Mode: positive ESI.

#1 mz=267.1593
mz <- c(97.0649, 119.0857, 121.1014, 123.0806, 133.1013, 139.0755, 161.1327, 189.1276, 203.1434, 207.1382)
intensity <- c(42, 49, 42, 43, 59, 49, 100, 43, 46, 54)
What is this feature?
Fragment formulas: 207.1382 C13H19O2+, 161.1327 C12H17+, 139.0755 C8H11O2+, 119.0857 C9H11+. Ion formula C15H23O4+; adduct and structure open. (p = 1.00). RT 442 s.

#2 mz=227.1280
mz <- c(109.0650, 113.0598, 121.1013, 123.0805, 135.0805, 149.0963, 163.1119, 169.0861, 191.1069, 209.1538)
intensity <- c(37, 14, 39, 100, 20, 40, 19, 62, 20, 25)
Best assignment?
Ion formula C12H19O4+; adduct and structure open. (p = 1.00). RT 427 s.

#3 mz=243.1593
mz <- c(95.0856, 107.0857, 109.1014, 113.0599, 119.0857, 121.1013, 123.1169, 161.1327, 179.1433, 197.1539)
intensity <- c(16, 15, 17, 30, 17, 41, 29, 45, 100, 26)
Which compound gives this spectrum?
Peaks explained: 197.1539 C12H21O2+, 179.1433 C12H19O+, 161.1327 C12H17+, 123.1169 C9H15+, 119.0857 C9H11+, 113.0599 C6H9O2+. Ion formula C13H23O4+; adduct and structure open. (p = 1.00). RT 434 s.

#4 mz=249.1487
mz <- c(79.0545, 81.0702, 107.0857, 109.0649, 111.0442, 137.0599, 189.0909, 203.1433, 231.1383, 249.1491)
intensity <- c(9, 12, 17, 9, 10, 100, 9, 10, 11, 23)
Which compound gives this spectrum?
Assigned ions: 231.1383 C15H19O2+, 137.0599 C8H9O2+, 107.0857 C8H11+, 81.0702 C6H9+. Ion formula C15H21O3+; adduct and structure open. (p = 1.00). RT 435 s.

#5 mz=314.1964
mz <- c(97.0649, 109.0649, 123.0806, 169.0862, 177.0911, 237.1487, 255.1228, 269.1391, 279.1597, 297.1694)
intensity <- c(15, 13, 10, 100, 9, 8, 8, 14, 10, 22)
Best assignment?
Peaks explained: 297.1694 C16H25O5+, 169.0862 C9H13O3+, 97.0649 C6H9O+. C16H28NO5+; most likely C16H24O5 as [M+NH4]+. No structure assigned. (p = 0.96). RT 440 s.

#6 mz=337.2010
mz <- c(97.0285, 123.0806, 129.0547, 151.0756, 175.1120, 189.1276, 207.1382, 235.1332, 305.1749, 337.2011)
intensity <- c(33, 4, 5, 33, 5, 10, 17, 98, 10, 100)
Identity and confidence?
Peaks explained: 235.1332 C14H19O3+, 151.0756 C9H11O2+, 97.0285 C5H5O2+. C19H29O5+; most likely C19H28O5 as [M+H]+. No structure assigned. (p = 0.83). RT 435 s.

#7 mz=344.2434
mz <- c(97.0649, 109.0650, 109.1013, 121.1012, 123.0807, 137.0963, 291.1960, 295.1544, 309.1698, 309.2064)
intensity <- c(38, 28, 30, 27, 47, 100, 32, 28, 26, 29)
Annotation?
Assigned ions: 291.1960 C18H27O3+, 109.1013 C8H13+, 97.0649 C6H9O+. C18H34NO5+; most likely C18H30O5 as [M+NH4]+. No structure assigned. (p = 0.95). RT 433 s.

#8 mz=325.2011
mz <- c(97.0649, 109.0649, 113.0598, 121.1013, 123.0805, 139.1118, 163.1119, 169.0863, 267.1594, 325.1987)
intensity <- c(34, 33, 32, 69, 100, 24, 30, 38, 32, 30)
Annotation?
Fragments: 267.1594 C15H23O4+, 169.0863 C9H13O3+, 109.0649 C7H9O+, 97.0649 C6H9O+. Ion formula C18H29O5+; adduct and structure open. (p = 0.99). RT 447 s.

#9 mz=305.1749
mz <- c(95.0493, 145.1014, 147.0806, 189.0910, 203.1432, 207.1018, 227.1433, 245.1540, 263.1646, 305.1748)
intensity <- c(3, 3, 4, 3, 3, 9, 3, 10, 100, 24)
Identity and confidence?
Main product ions: 263.1646 C16H23O3+, 245.1540 C16H21O2+, 207.1018 C12H15O3+. Ion formula C18H25O4+; adduct and structure open. (p = 1.00). RT 429 s.

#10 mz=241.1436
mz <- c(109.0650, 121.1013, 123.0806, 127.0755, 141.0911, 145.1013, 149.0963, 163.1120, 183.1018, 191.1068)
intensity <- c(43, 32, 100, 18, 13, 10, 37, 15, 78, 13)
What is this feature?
Fragment formulas: 183.1018 C10H15O3+, 149.0963 C10H13O+, 127.0755 C7H11O2+, 109.0650 C7H9O+. Ion formula C13H21O4+; adduct and structure open. (p = 1.00). RT 435 s.

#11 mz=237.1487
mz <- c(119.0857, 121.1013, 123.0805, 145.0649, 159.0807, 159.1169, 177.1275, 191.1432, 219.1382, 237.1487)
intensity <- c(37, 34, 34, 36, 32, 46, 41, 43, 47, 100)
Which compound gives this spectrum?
Peaks explained: 219.1382 C14H19O2+, 191.1432 C13H19O+, 159.1169 C12H15+. C14H21O3+; most likely C14H20O3 as [M+H]+. No structure assigned. (p = 0.82). RT 440 s.
Ranked candidates for C14H20O3 [M+H]+: 0.17 CC(=O)C=C(C)C12OOC(C=C1C)CC2(C)C | 0.04 foedanolide, CCCCC1C(=O)C(C)=C(C)C12CCC(=O)O2 | 0.79 not listed

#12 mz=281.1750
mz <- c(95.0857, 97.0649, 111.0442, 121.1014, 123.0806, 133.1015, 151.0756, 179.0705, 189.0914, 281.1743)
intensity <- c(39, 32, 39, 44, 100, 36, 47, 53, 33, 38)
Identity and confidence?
Peaks explained: 179.0705 C10H11O3+, 151.0756 C9H11O2+, 111.0442 C6H7O2+, 97.0649 C6H9O+, 95.0857 C7H11+. Ion formula C16H25O4+; adduct and structure open. (p = 1.00). RT 444 s.

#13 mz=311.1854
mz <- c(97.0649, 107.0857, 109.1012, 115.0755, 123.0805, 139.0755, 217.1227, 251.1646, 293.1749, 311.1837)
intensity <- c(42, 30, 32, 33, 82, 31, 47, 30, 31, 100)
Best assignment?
No annotation. RT 430 s.

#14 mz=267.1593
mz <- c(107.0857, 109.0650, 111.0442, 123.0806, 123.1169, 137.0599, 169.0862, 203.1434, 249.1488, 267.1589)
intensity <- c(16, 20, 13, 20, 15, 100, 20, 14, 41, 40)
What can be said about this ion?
Assigned ions: 249.1488 C15H21O3+, 169.0862 C9H13O3+, 137.0599 C8H9O2+, 123.1169 C9H15+, 109.0650 C7H9O+, 107.0857 C8H11+. Ion formula C15H23O4+; adduct and structure open. (p = 1.00). RT 436 s.

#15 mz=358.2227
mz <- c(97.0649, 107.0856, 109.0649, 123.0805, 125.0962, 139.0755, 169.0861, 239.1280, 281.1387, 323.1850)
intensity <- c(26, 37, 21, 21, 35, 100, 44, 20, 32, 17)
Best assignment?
Fragment formulas: 169.0861 C9H13O3+, 139.0755 C8H11O2+, 125.0962 C8H13O+, 107.0856 C8H11+. Ion formula C18H32NO6+; adduct and structure open. (p = 1.00). RT 430 s.

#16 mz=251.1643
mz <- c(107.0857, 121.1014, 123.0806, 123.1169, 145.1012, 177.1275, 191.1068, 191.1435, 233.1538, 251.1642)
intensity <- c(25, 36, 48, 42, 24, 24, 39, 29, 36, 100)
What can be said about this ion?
Peaks explained: 191.1068 C12H15O2+, 123.1169 C9H15+. Ion formula C15H23O3+; adduct and structure open. (p = 1.00). RT 441 s.

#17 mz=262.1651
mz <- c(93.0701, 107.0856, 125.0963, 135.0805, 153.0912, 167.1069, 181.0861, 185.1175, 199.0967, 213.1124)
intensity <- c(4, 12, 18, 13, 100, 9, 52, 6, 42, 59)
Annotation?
Assigned ions: 213.1124 C11H17O4+, 181.0861 C10H13O3+, 153.0912 C9H13O2+. Ion formula C12H24NO5+; adduct and structure open. (p = 1.00). RT 429 s.

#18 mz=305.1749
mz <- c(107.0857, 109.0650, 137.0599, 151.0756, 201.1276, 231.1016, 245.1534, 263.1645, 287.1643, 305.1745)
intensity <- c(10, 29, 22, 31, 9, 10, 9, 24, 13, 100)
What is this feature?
Peaks explained: 263.1645 C16H23O3+, 151.0756 C9H11O2+, 137.0599 C8H9O2+, 109.0650 C7H9O+. Ion formula C18H25O4+; adduct and structure open. (p = 1.00). RT 436 s.

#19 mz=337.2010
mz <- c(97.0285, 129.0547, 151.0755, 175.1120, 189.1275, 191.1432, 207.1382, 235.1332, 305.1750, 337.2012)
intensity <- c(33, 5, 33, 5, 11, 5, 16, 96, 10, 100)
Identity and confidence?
Main product ions: 235.1332 C14H19O3+, 97.0285 C5H5O2+. C19H29O5+; most likely C19H28O5 as [M+H]+. No structure assigned. (p = 0.83). RT 429 s.

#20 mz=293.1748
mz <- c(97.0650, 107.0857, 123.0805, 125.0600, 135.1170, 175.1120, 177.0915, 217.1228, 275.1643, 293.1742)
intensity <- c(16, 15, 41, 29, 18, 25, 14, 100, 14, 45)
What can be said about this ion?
Main product ions: 217.1228 C14H17O2+, 175.1120 C12H15O+, 125.0600 C7H9O2+. Ion formula C17H25O4+; adduct and structure open. (p = 1.00). RT 431 s.

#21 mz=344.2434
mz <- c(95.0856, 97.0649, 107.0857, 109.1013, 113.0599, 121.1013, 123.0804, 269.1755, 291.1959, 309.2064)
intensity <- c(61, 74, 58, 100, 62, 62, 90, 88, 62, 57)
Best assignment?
Assigned ions: 269.1755 C15H25O4+, 109.1013 C8H13+. Ion formula C18H34NO5+; adduct and structure open. (p = 0.99). RT 443 s.

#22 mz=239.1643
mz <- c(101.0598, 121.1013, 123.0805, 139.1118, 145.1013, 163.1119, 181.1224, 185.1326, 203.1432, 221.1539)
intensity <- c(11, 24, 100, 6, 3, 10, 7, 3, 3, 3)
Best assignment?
Main product ions: 181.1224 C11H17O2+, 163.1119 C11H15O+, 139.1118 C9H15O+, 101.0598 C5H9O2+. Ion formula C14H23O3+; adduct and structure open. (p = 0.97). RT 427 s.

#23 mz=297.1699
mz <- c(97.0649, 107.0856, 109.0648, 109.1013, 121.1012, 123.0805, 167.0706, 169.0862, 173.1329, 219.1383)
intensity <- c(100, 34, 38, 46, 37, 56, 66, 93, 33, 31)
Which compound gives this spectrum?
Assigned ions: 169.0862 C9H13O3+, 167.0706 C9H11O3+, 109.1013 C8H13+, 109.0648 C7H9O+, 107.0856 C8H11+, 97.0649 C6H9O+. Ion formula C16H25O5+; adduct and structure open. (p = 1.00). RT 440 s.

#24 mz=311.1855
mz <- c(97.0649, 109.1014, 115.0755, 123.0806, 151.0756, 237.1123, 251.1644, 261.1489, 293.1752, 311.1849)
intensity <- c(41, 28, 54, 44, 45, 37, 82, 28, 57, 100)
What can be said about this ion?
Main product ions: 293.1752 C17H25O4+, 251.1644 C15H23O3+, 115.0755 C6H11O2+. Ion formula C17H27O5+; adduct and structure open. (p = 0.99). RT 443 s.

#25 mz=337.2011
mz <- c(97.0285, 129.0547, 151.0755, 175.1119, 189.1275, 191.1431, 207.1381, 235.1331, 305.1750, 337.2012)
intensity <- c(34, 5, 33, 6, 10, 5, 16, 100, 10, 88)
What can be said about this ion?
Fragments: 235.1331 C14H19O3+, 207.1381 C13H19O2+, 151.0755 C9H11O2+, 97.0285 C5H5O2+. Ion formula C19H29O5+; adduct and structure open. (p = 1.00). RT 441 s.

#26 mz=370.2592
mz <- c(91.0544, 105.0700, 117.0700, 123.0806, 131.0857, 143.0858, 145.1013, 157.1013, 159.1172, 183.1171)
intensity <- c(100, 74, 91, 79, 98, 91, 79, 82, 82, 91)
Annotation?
Assigned ions: 143.0858 C11H11+, 131.0857 C10H11+, 91.0544 C7H7+. Ion formula C20H36NO5+; adduct and structure open. (p = 1.00). RT 444 s.

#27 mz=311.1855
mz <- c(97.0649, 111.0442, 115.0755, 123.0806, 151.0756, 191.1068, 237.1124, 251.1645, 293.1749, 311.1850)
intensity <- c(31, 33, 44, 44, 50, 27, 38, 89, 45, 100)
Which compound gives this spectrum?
Ion formula C17H27O5+; adduct and structure open. (p = 0.99). RT 436 s.

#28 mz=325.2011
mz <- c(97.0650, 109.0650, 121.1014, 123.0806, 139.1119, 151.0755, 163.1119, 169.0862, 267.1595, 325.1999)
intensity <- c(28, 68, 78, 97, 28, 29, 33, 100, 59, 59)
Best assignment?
Fragments: 267.1595 C15H23O4+, 169.0862 C9H13O3+, 163.1119 C11H15O+, 109.0650 C7H9O+. Ion formula C18H29O5+; adduct and structure open. (p = 0.99). RT 431 s.

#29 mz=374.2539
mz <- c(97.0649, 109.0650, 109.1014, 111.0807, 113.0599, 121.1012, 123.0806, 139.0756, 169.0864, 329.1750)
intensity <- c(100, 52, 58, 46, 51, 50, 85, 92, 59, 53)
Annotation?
C19H36NO6+; most likely C19H32O6 as [M+NH4]+. No structure assigned. (p = 0.96). RT 444 s.
Ranked candidates for C19H32O6 [M+NH4]+: 0.19 Octalactin A, CC(C)C(O)CC1OC1(C)C(=O)C(C)C1CCC(C)C(O)CC(=O)O1 | 0.04 CCC(OO)C1CC(C=CC=CCCCCCCCC(=O)OC)OO1 | 0.77 not listed

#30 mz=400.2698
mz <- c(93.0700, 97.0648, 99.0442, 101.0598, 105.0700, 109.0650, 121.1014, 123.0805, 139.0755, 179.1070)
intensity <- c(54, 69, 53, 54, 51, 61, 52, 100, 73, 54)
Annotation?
Fragment formulas: 139.0755 C8H11O2+, 109.0650 C7H9O+, 97.0648 C6H9O+. C21H38NO6+; most likely C21H34O6 as [M+NH4]+. No structure assigned. (p = 0.97). RT 443 s.

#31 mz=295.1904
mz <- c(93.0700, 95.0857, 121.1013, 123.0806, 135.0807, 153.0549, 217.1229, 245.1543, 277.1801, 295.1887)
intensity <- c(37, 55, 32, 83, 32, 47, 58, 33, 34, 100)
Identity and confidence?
Unknown. RT 444 s.

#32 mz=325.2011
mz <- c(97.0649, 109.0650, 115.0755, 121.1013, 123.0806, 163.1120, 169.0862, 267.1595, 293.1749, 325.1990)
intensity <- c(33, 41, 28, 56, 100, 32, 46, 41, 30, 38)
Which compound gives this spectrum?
Assigned ions: 293.1749 C17H25O4+, 267.1595 C15H23O4+, 169.0862 C9H13O3+, 163.1120 C11H15O+, 109.0650 C7H9O+, 97.0649 C6H9O+. Ion formula C18H29O5+; adduct and structure open. (p = 0.99). RT 440 s.

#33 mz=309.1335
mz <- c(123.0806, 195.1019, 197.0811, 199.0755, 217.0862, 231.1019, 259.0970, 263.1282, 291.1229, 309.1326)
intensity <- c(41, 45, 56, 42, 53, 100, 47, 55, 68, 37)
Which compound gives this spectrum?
Peaks explained: 291.1229 C16H19O5+, 231.1019 C14H15O3+. C16H21O6+; most likely C16H20O6 as [M+H]+. No structure assigned. Class: Prenol lipids. (p = 0.94). RT 432 s.
Ranked candidates for C16H20O6 [M+H]+: 0.30 COC1=C(OC)C(=O)C(CCC2(C)CCC(=O)O2)=C(C)C1=O | 0.17 COC1=C(OC)C(=O)C(CC=C(C)CCC(=O)O)=C(C)C1=O | 0.09 COCC12C(=O)C(OC)=CC(=O)C1CC=C(C)C2CC(=O)O | 0.04 C=CCC1=C(C(C)(C)CC(=O)O)C(=O)C(OC)=C(OC)C1=O | 0.40 not listed

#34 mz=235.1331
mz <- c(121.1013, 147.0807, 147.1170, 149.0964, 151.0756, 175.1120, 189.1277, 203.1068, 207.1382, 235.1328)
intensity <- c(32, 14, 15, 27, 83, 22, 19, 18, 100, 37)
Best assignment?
Peaks explained: 207.1382 C13H19O2+, 151.0756 C9H11O2+, 149.0964 C10H13O+. Ion formula C14H19O3+; adduct and structure open. (p = 1.00). RT 445 s.

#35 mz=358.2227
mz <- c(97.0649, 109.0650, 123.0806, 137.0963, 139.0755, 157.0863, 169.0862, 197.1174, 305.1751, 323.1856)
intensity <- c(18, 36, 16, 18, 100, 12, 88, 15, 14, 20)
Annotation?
Peaks explained: 323.1856 C18H27O5+, 169.0862 C9H13O3+, 139.0755 C8H11O2+, 109.0650 C7H9O+. Ion formula C18H32NO6+; adduct and structure open. (p = 1.00). RT 435 s.

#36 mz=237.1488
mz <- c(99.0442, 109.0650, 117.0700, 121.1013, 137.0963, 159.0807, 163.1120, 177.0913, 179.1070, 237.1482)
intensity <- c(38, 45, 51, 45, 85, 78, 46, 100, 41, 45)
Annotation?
Fragments: 177.0913 C11H13O2+, 159.0807 C11H11O+, 117.0700 C9H9+. Ion formula C14H21O3+; adduct and structure open. (p = 1.00). RT 432 s.

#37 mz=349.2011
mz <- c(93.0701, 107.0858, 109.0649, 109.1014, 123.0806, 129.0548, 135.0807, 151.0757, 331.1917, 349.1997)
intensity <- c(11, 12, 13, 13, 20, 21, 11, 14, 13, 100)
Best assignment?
Assigned ions: 331.1917 C20H27O4+, 151.0757 C9H11O2+, 129.0548 C6H9O3+, 109.1014 C8H13+. Ion formula C20H29O5+; adduct and structure open. (p = 1.00). RT 445 s.

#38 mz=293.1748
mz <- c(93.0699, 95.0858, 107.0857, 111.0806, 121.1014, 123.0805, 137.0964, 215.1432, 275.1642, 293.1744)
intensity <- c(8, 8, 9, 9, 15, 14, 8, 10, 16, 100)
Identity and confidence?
Peaks explained: 275.1642 C17H23O3+, 215.1432 C15H19O+, 111.0806 C7H11O+, 107.0857 C8H11+, 95.0858 C7H11+, 93.0699 C7H9+. Ion formula C17H25O4+; adduct and structure open. (p = 0.99). RT 438 s.

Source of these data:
Source: Pseudo-nitzschia cuspidata
Instrument: Q Exactive
Method: Q Exactive
Treatment: jasmonic acid
Dataset: 220420 PcuspJA EnvMetabOrbi
